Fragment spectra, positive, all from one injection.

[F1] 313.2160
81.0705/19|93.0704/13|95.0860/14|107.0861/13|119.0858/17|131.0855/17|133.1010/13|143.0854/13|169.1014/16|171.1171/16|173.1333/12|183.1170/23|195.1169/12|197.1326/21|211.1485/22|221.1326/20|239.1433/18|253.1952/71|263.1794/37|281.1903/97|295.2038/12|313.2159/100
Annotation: The ion is C21H29O2+. Estimated probability 1.00. Elutes at 407 s.
Assigned peaks: 313.2159 C21H29O2+ (precursor) | 281.1903 C20H25O+ (CH4O lost) | 263.1794 C20H23+ (CH6O2 lost) | 253.1952 C19H25+ (C2H4O2 lost) | 239.1433 C17H19O+ (C4H10O lost) | 211.1485 C16H19+ (C5H10O2 lost) | 197.1326 C15H17+ (C6H12O2 lost) | 195.1169 C15H15+ (C6H14O2 lost) | 183.1170 C14H15+ (C7H14O2 lost) | 173.1333 C13H17+ (C8H12O2 lost) | 171.1171 C13H15+ (C8H14O2 lost) | 169.1014 C13H13+ (C8H16O2 lost) | 143.0854 C11H11+ (C10H18O2 lost) | 133.1010 C10H13+ (C11H16O2 lost) | 131.0855 C10H11+ (C11H18O2 lost) | 119.0858 C9H11+ (C12H18O2 lost) | 107.0861 C8H11+ | 95.0860 C7H11+ | 93.0704 C7H9+ | 81.0705 C6H9+

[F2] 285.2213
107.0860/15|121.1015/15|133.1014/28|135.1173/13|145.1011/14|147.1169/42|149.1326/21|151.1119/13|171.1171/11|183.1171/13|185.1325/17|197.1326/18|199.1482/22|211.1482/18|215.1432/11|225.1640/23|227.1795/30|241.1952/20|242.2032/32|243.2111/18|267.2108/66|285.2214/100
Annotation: The ion is C20H29O+. Estimated probability 0.99. Elutes at 410 s.
Assigned peaks: 285.2214 C20H29O+ (precursor) | 267.2108 C20H27+ (H2O lost) | 243.2111 C18H27+ (C2H2O lost) | 242.2032 C18H26+• | 241.1952 C18H25+ (C2H4O lost) | 227.1795 C17H23+ (C3H6O lost) | 225.1640 C17H21+ (C3H8O lost) | 215.1432 C15H19O+ (C5H10 lost) | 211.1482 C16H19+ (C4H10O lost) | 199.1482 C15H19+ (C5H10O lost) | 197.1326 C15H17+ (C5H12O lost) | 185.1325 C14H17+ (C6H12O lost) | 183.1171 C14H15+ (C6H14O lost) | 171.1171 C13H15+ (C7H14O lost) | 151.1119 C10H15O+ (C10H14 lost) | 149.1326 C11H17+ (C9H12O lost) | 147.1169 C11H15+ (C9H14O lost) | 145.1011 C11H13+ (C9H16O lost) | 135.1173 C10H15+ (C10H14O lost) | 133.1014 C10H13+ (C10H16O lost) | 121.1015 C9H13+ (C11H16O lost) | 107.0860 C8H11+ (C12H18O lost)

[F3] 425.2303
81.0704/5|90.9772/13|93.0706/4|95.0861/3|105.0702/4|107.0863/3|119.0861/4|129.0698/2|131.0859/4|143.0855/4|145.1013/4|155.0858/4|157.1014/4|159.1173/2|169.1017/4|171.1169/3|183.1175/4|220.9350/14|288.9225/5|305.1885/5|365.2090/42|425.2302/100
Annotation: C24H34NaO5+; most likely C24H34O5 as [M+Na]+. No structure assigned. Estimated probability 0.95. Elutes at 414 s.
Ranked candidates for C24H34O5 [M+Na]+: C=C1CC(OC(C)=O)C(C(C)CCC=C(C)C)C2C(C=O)=CCC1C2OC(C)=O 0.17 | CC(=O)OC1CCC2(CC=O)C(=CCC3C2CCC2(C)C(OC(C)=O)CCC32)C1 0.04 | none of these 0.79
Assigned peaks: 425.2302 C24H34NaO5+ (precursor) | 365.2090 C22H30NaO3+ (C2H4O2 lost) | 305.1885 C20H26NaO+ (C4H8O4 lost) | 183.1175 C14H15+ | 171.1169 C13H15+ | 169.1017 C13H13+ | 159.1173 C12H15+ | 157.1014 C12H13+ | 155.0858 C12H11+ | 145.1013 C11H13+ | 143.0855 C11H11+ | 131.0859 C10H11+ | 129.0698 C10H9+ | 119.0861 C9H11+ | 107.0863 C8H11+ | 105.0702 C8H9+ | 95.0861 C7H11+ | 93.0706 C7H9+ | 81.0704 C6H9+

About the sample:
Organism: Stachytarpheta cayennensis
Mass spectrometer: Q Exactive
This injection: method: C18 reverse phase, positive mode, Q Exactive; material: plant; extract: methanol-water (4:1); latitude and longitude as deposited: 21.64 N, 158.07 W
Data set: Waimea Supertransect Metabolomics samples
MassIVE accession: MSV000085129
